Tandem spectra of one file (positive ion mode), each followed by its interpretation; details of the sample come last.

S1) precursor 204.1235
60.045 5
60.081 13 C3H10N+
84.081 11 C5H10N+
85.029 100 C4H5O2+
86.032 4
86.097 16
112.112 5
129.139 3
130.086 3
132.102 10
144.102 3 C7H14NO2+ (loss of C2H4O2)
145.050 10 C6H9O4+ (loss of C3H9N)
157.133 3
158.117 3
204.123 31 C9H18NO4+ (precursor)
ID: C9H17NO4, [M+H]+: Acetylcarnitine or an isomer (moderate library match). [N+](C)(C)(C)CC(CC(=O)[O-])OC(C)=O In shorthand, CAR 2:0. Class: Fatty Acyls. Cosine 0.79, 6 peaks. It comes off at 0.6 min.

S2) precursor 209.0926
56.050 8
60.045 8
70.066 27
72.081 14
74.024 24 C2H4NO2+
84.045 7
84.081 17
86.097 6
94.066 100 C6H8N+
95.069 6
99.008 13 C4H3O3+
118.065 28 C8H8N+ (loss of C2H5NO3)
120.045 30 C7H6NO+ (loss of C3H7NO2)
132.044 14 C8H6NO+ (loss of C2H7NO2)
132.102 21
136.076 36 C8H10NO+ (loss of C2H3NO2)
136.931 6
137.046 8
138.964 11
146.060 68 C9H8NO+ (loss of CH5NO2)
147.064 7
149.071 15
150.055 24 C8H8NO2+ (loss of C2H5NO)
156.975 45
163.087 8 C9H11N2O+ (loss of CH2O2)
166.002 14
174.055 28 C10H8NO2+ (loss of H2O + NH3)
174.985 11
179.991 9
184.013 16
184.970 34
186.967 9
192.066 52 C10H10NO3+ (loss of NH3)
193.069 7
202.980 15
209.091 7 C10H13N2O3+ (precursor)
ID: C10H12N2O3, [M+H]+: Kynurenine or an isomer (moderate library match). Nc1ccccc1C(=O)CC(N)C(=O)O. Compound class: Organic oxygen compounds > Organooxygen compounds. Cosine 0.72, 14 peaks. It comes off at 0.4 min.

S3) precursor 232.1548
60.081 9 C3H10N+
70.066 7 C4H8N+
72.081 8 C4H10N+
84.081 12 C5H10N+
85.029 100 C4H5O2+
86.032 4
86.097 4 C5H12N+
130.087 3
144.102 3
173.081 11 C8H13O4+ (loss of C3H9N)
209.041 3
232.155 27 C11H22NO4+ (precursor)
ID: Fragments are those of a acylcarnitine. Mass fits CAR 4:0, C11H21NO4, as [M+H]+. It comes off at 0.3 min.

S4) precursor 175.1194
60.056 36
70.066 100 C4H8N+
71.061 8
71.069 4
72.081 13 C4H10N+
84.045 14
85.040 3
86.061 4
87.044 11
104.071 5
112.087 4 C5H10N3+ (loss of CH5NO2)
113.071 12
115.087 3
116.071 31 C5H10NO2+ (loss of CH5N3)
117.066 3
130.032 3
130.050 4
130.086 5
130.098 13 C5H12N3O+ (loss of CH3NO)
158.092 10 C6H12N3O2+ (loss of NH3)
159.077 14
175.119 40 C6H15N4O2+ (precursor)
ID: [M+H]+ of C6H14N4O2. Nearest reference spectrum Arginine, N=C(N)NCCCC(N)C(=O)O; the fit is partial, so an isomer is as likely. (Organic acids and derivatives > Carboxylic acids and derivatives). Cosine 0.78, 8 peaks. It comes off at 0.4 min.

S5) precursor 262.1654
55.055 3
59.050 6 C3H7O+
60.082 11 C3H10N+
70.066 9 C4H8N+
72.081 7 C4H10N+
81.034 3
81.070 4 C6H9+
84.045 7 C4H6NO+
84.081 17 C5H10N+
85.029 100 C4H5O2+
86.032 5
86.097 38 C5H12N+
91.055 3
95.086 3
98.984 4
101.060 4
103.039 6 C4H7O3+
132.077 3
136.076 3
144.102 4 C7H14NO2+
145.050 8 C6H9O4+
148.060 6 C5H10NO4+
200.128 12 C10H18NO3+ (loss of C2H6O2)
203.091 4
228.122 7 C11H18NO4+ (loss of CH6O)
246.133 11 C11H20NO5+ (loss of CH4)
262.165 53 C12H24NO5+ (precursor)
ID: [M+H]+ of CAR 5:0;O, C12H23NO5 (rule-based lipid annotation). It comes off at 0.5 min.

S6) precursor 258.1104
60.081 9 C3H10N+
70.066 4
84.081 4
86.097 32 C5H12N+
104.107 100 C5H14NO+
105.111 5
125.000 22 C2H6O4P+
132.102 8
184.073 10 C5H15NO4P+ (loss of C3H6O2)
258.110 24 C8H21NO6P+ (precursor)
ID: Neutral formula C8H20NO6P ([M+H]+); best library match Glycero-3-phosphocholine, SMILES C[N+](C)(C)CCOP(=O)([O-])OCC(O)CO. Class: Lipids and lipid-like molecules > Glycerophospholipids. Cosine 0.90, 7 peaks. It comes off at 0.4 min.

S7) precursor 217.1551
55.055 10 C4H7+
56.050 5 C3H6N+
56.966 3
60.045 18 C2H6NO+
60.081 20 C3H10N+
70.066 10 C4H8N+
72.081 99 C4H10N+
73.085 5
84.081 16 C5H10N+
85.029 100 C4H5O2+
86.097 17 C5H12N+
98.060 7 C5H8NO+
99.044 5 C5H7O2+
100.076 5 C5H10NO+
112.076 6 C6H10NO+
114.055 4 C5H8NO2+
118.086 5 C5H12NO2+ (loss of C5H9NO)
130.086 6 C6H12NO2+ (loss of C4H9NO)
132.102 9 C6H14NO2+ (loss of C4H7NO)
136.931 19
145.076 3
154.122 4
154.942 22
158.082 4 C7H12NO3+ (loss of C3H9N)
159.065 9
172.953 12
173.128 7 C8H17N2O2+ (loss of C2H4O)
200.128 6 C10H18NO3+ (loss of NH3)
217.155 20 C10H21N2O3+ (precursor)
ID: Best ion formula, uncertain: C10H21N2O3+. It comes off at 0.6 min.

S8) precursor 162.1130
55.055 1
56.050 5 C3H6N+
57.034 2 C3H5O+
58.066 2 C3H8N+
60.081 29 C3H10N+
72.081 1
79.055 2 C6H7+ (loss of CH9NO3)
84.045 20 C4H6NO+ (loss of C3H10O2)
84.081 1
84.960 3
85.029 16 C4H5O2+ (loss of C3H11NO)
91.055 2 C7H7+ (loss of H9NO3)
98.060 2 C5H8NO+ (loss of C2H8O2)
100.076 3 C5H10NO+ (loss of C2H6O2)
101.060 3 C5H9O2+ (loss of C2H7NO)
102.092 11 C5H12NO+ (loss of C2H4O2)
103.039 39 C4H7O3+ (loss of C3H9N)
104.042 2
104.053 2
105.070 2
116.071 9 C5H10NO2+ (loss of C2H6O)
117.070 1
118.065 2
120.045 7
130.050 4
145.049 1
160.133 3
162.112 100 C7H16NO3+ (precursor)
ID: Ion formula C7H16NO3+; adduct and structure open. Class: Organonitrogen compounds. It comes off at 0.6 min.

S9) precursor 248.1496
55.055 16 C4H7+
56.050 10 C3H6N+
56.965 13
60.082 6 C3H10N+
67.055 16 C5H7+
69.071 12 C5H9+
70.066 38 C4H8N+
72.081 100 C4H10N+
79.055 13 C6H7+
81.070 17 C6H9+
84.045 21 C4H6NO+
84.081 22 C5H10N+
85.029 90 C4H5O2+
86.097 37 C5H12N+
88.040 15 C3H6NO2+
91.055 9 C7H7+
93.070 15 C7H9+
95.086 16 C7H11+
98.984 9
103.039 11 C4H7O3+
107.086 9 C8H11+
109.101 9 C8H13+
110.072 10
118.087 51 C5H12NO2+
121.101 12 C9H13+
129.102 8
132.102 8 C6H14NO2+
135.117 8 C10H15+
136.062 59
141.102 7
148.061 6 C5H10NO4+
150.058 9
189.076 9 C8H13O5+ (loss of C3H9N)
201.123 10
222.043 15
248.149 54 C11H22NO5+ (precursor)
ID: CAR 4:0;O, C11H21NO5, [M+H]+; acylcarnitine by its class-specific fragments. It comes off at 0.7 min.

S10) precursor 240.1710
55.055 4 C4H7+
57.071 6 C4H9+
58.066 16 C3H8N+
67.055 4
69.071 4
70.066 11 C4H8N+
72.081 100 C4H10N+
73.085 4
81.070 5 C6H9+
82.066 17 C5H8N+
84.045 4
84.081 35 C5H10N+
86.097 5 C5H12N+
95.086 5 C7H11+
108.081 4
110.097 6 C7H12N+
119.050 3
123.044 4
128.107 4
136.076 20 C8H10NO+
165.055 6
170.914 3
179.154 12 C11H19N2+ (loss of CH3NO2)
182.081 9
193.097 6
196.097 5
196.181 5 C11H22N3+ (loss of CO2)
223.144 12 C12H19N2O2+ (loss of NH3)
240.171 17 C12H22N3O2+ (precursor)
ID: Ion formula C12H22N3O2+; adduct and structure open. It comes off at 0.6 min.

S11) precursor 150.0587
56.050 85 C3H6N+ (loss of C2H6O2S)
57.053 4
58.066 9
59.074 8
60.081 4
61.011 47 C2H5S+ (loss of C3H7NO2)
68.983 7
74.024 5 C2H4NO2+ (loss of C3H8S)
74.060 6 C3H8NO+ (loss of C2H4OS)
82.014 8
84.045 100 C4H6NO+ (loss of CH6OS)
84.081 3
85.029 5 C4H5O2+ (loss of CH7NS)
85.048 10
86.993 4
87.027 11 C4H7S+ (loss of CH5NO2)
89.049 5
100.024 4
102.055 41 C4H8NO2+ (loss of CH4S)
104.053 59 C4H10NS+ (loss of CH2O2)
110.009 9
128.019 13
130.050 15
133.032 44 C5H9O2S+ (loss of NH3)
150.058 7 C5H12NO2S+ (precursor)
ID: C5H11NO2S, [M+H]+: Methionine or an isomer (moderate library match). CSCCC(N)C(=O)O. Belongs to Organic acids and derivatives > Carboxylic acids and derivatives. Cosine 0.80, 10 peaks. It comes off at 0.3 min.

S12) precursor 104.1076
53.039 3 C4H5+ (loss of CH9NO)
56.050 1
58.066 5 C3H8N+ (loss of C2H6O)
60.045 4 C2H6NO+ (loss of C3H8)
60.082 23 C3H10N+ (loss of C2H4O)
77.039 1
85.029 1
86.061 1
87.044 3
88.040 1
95.050 2
104.107 100 C5H14NO+ (precursor)
ID: Ion formula C5H14NO+; adduct and structure open. Class: Organonitrogen compounds. Possibly formed in the source. It comes off at 0.6 min.

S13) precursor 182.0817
60.081 5
86.097 24
91.055 26 C7H7+ (loss of C2H5NO3)
95.050 10 C6H7O+ (loss of C3H5NO2)
98.985 4
119.049 36 C8H7O+ (loss of CH5NO2)
120.053 3
123.044 47 C7H7O2+ (loss of C2H5NO)
125.000 17
136.076 100 C8H10NO+ (loss of CH2O2)
137.079 8
147.044 18 C9H7O2+ (loss of H2O + NH3)
165.055 40 C9H9O3+ (loss of NH3)
166.058 4
182.081 5 C9H12NO3+ (precursor)
ID: Ion formula C9H12NO3+; adduct and structure open. Class: Carboxylic acids and derivatives. It comes off at 0.4 min.

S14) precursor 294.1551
55.055 9 C4H7+
67.055 12 C5H7+
69.034 8 C4H5O+
69.070 18 C5H9+
70.066 21 C4H8N+
81.070 18 C6H9+
83.086 8 C6H11+
84.045 9 C4H6NO+
84.081 35 C5H10N+
85.029 11 C4H5O2+
86.097 49 C5H12N+
87.032 11
88.040 29 C3H6NO2+
95.086 15 C7H11+
97.029 11 C5H5O2+
98.097 10 C6H12N+
104.107 24 C5H14NO+
109.101 7 C8H13+
112.039 7 C5H6NO2+
120.081 19 C8H10N+
127.039 7 C6H7O3+
129.102 10
130.086 12 C6H12NO2+
132.102 20 C6H14NO2+
144.102 15 C7H14NO2+
159.028 35
161.068 8
212.128 13 C11H18NO3+ (loss of CH6O4)
230.138 38 C11H20NO4+ (loss of CH2O2 + H2O)
236.992 8
245.226 8
248.150 10 C11H22NO5+ (loss of CH2O2)
258.133 36 C12H20NO5+ (loss of 2 H2O)
263.236 8
276.144 100 C12H22NO6+ (loss of H2O)
277.147 13
ID: Likely formula C12H23NO7 ([M+H]+, ion C12H24NO7+). It comes off at 0.4 min.
Structure candidates for C12H23NO7 [M+H]+, most likely first: CC(C)CC(NC(C=O)C(O)C(O)C(O)CO)C(=O)O, p=0.06; CC(C)(C)C(N)C(=O)OCC(=O)C(O)C(O)C(O)CO, p=0.04; other, p=0.90

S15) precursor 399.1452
56.050 19 C3H6N+
61.011 7 C2H5S+
69.034 7 C4H5O+
70.066 8
74.024 5 C2H4NO2+
74.061 6 C3H8NO+
75.027 3 C3H7S+
84.045 4 C4H6NO+
84.081 4
90.055 6
97.029 88 C5H5O2+
98.032 4
102.055 39 C4H8NO2+
104.107 6
132.077 23
136.062 97 C5H6N5+
137.046 3
137.066 5
148.004 14
166.002 7
184.013 6
250.093 100 C10H12N5O3+
251.096 10
264.090 6
273.005 8
280.092 5
291.016 11
298.096 19 C11H16N5O3S+
299.099 3
301.016 7
ID: Tentative: S-adenosyl-L-methionine (C15H23N6O5S, [M]+), C[S+](CCC(N)C(=O)O)CC1OC(n2cnc3c(N)ncnc32)C(O)C1O, or a close isomer. Belongs to 5-deoxyribonucleosides. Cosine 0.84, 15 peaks. It comes off at 0.4 min.

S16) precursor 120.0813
53.039 1
55.055 5 C4H7+ (loss of C4H3N)
56.050 6 C3H6N+ (loss of C5H4)
58.066 2
59.074 2
61.040 1
72.081 24
73.085 4
74.061 9
91.055 6 C7H7+ (loss of CH3N)
93.070 11 C7H9+ (loss of HCN)
101.060 2
102.055 3
102.092 4
103.055 43 C8H7+ (loss of NH3)
104.058 3
118.086 6
120.081 100 C8H10N+ (precursor)
ID: Ion formula C8H10N+; adduct and structure open. It comes off at 0.4 min.

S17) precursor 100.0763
55.055 12 C4H7+ (loss of CH3NO)
56.050 26 C3H6N+ (loss of C2H4O)
56.966 2
57.034 1 C3H5O+ (loss of C2H5N)
59.050 3 C3H7O+ (loss of C2H3N)
60.045 6 C2H6NO+ (loss of C3H4)
70.066 1 C4H8N+ (loss of CH2O)
71.050 2 C4H7O+ (loss of CH3N)
72.081 3 C4H10N+ (loss of CO)
74.024 3
74.061 2 C3H8NO+ (loss of C2H2)
80.974 3
82.066 5 C5H8N+ (loss of H2O)
83.050 2 C5H7O+ (loss of NH3)
84.045 4 C4H6NO+ (loss of CH4)
85.029 5
87.004 2
98.060 2
100.076 100 C5H10NO+ (precursor)
ID: Ion formula C5H10NO+; adduct and structure open. It comes off at 0.4 min.
Structure candidates for C5H11NO2 [M+H-H2O]+, most likely first: 5-aminopentanoate, NCCCCC(=O)O, p=0.11; other, p=0.89

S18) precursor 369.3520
55.055 15 C4H7+
57.071 15 C4H9+
67.055 26 C5H7+
69.071 23 C5H9+
70.066 7
71.086 12 C5H11+
79.055 13 C6H7+
81.070 54 C6H9+
83.086 20 C6H11+
91.055 15 C7H7+
93.070 24 C7H9+
95.086 50 C7H11+
97.102 12 C7H13+
105.070 28 C8H9+
107.086 25 C8H11+
109.101 44 C8H13+
111.117 8 C8H15+
119.086 19 C9H11+
121.101 16 C9H13+
123.117 15 C9H15+
133.101 20 C10H13+
135.117 38 C10H15+
137.133 6 C10H17+
147.117 60 C11H15+
148.120 6
149.133 12 C11H17+
161.132 45 C12H17+
163.148 5 C12H19+
175.148 15 C13H19+
189.164 7 C14H21+
201.164 8 C15H21+
203.180 6 C15H23+
215.180 8 C16H23+
243.211 8 C18H27+
259.242 6 C19H31+
369.351 100 C27H45+ (precursor)
ID: Precursor ion composition C27H45+; no structure assigned. It comes off at 0.7 min.

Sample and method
Sample origin: Mus musculus
Acquired on: Q Exactive Plus
Preparation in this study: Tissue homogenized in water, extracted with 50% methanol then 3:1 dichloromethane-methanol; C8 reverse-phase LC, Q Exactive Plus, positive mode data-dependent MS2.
Sample: time: 10 days of treatment; material: large intestine tissue; intestine segment position: C; treatment: carnitine; health: acute Chagas disease (T. cruzi infected)
Study: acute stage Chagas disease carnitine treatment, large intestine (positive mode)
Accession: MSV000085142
